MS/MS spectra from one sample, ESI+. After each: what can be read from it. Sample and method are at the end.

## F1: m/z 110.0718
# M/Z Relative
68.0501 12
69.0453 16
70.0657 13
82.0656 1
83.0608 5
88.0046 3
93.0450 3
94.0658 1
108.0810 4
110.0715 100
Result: Ion formula C5H8N3+; adduct and structure open. (p = 1.00). It comes off at 5.0 min.
Fragment ions: 110.0715 C5H8N3+ (precursor); 93.0450 C5H5N2+; 83.0608 C4H7N2+; 70.0657 C4H8N+; 69.0453 C3H5N2+; 68.0501 C4H6N+

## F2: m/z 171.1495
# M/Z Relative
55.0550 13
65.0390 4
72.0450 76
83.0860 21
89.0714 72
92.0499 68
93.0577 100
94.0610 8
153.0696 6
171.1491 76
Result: Ion C9H19N2O+, likely [M+H]+ of C9H18N2O; structure open. (p = 0.90). It comes off at 5.1 min.
Fragment ions: 171.1491 C9H19N2O+ (precursor); 93.0577 C6H7N+•; 92.0499 C6H6N+; 89.0714 C3H9N2O+; 83.0860 C6H11+; 72.0450 C3H6NO+; 65.0390 C5H5+; 55.0550 C4H7+
Candidates for C9H18N2O [M+H]+, with the chance of each: 3-Cyclohexyl-1,1-dimethylurea, CN(C)C(=O)NC1CCCCC1, p=0.32; something else, p=0.68

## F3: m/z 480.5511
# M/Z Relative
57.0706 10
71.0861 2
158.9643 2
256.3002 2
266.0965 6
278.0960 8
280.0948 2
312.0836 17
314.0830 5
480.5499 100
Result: No confident match or formula. It comes off at 5.1 min.

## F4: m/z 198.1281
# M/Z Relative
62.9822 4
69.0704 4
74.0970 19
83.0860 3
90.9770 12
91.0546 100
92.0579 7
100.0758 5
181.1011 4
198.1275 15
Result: Ion formula C14H16N+; adduct and structure open. (p = 1.00). It comes off at 5.3 min.
Fragment ions: 198.1275 C14H16N+ (precursor); 91.0546 C7H7+

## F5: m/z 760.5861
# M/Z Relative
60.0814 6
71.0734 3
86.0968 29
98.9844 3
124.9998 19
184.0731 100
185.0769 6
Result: [M+H]+ of PC 34:1, C42H82NO8P (rule-based lipid annotation). It comes off at 5.4 min.
Fragment ions: 184.0731 C5H15NO4P+; 124.9998 C2H6O4P+; 86.0968 C5H12N+; 60.0814 C3H10N+

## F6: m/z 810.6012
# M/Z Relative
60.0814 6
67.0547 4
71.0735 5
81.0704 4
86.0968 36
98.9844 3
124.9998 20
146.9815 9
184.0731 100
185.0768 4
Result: Ion C46H85NO8P+, likely [M+H]+ of C46H84NO8P; structure open. Class: Glycerophospholipids. (p = 0.94). It comes off at 5.4 min.
Fragment ions: 184.0731 C5H15NO4P+; 124.9998 C2H6O4P+; 86.0968 C5H12N+; 67.0547 C5H7+; 60.0814 C3H10N+

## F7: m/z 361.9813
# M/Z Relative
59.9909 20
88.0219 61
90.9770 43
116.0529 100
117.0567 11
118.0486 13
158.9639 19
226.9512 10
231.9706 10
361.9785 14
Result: Unknown. It comes off at 5.4 min.

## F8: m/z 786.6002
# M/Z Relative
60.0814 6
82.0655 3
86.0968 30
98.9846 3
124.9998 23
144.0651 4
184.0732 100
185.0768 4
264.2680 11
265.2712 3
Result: Lipid: PC 36:2 (C44H84NO8P, [M+H]+). It comes off at 5.7 min.
Fragment ions: 184.0732 C5H15NO4P+; 124.9998 C2H6O4P+; 86.0968 C5H12N+; 60.0814 C3H10N+

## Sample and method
MS platform: Q Exactive Plus
Study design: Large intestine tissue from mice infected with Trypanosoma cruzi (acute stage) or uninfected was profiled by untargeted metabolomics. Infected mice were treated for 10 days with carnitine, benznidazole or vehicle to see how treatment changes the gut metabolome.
Sample metadata: run type: standard; method: C8 reverse phase, positive mode ddMS2, Q Exactive Plus
Title: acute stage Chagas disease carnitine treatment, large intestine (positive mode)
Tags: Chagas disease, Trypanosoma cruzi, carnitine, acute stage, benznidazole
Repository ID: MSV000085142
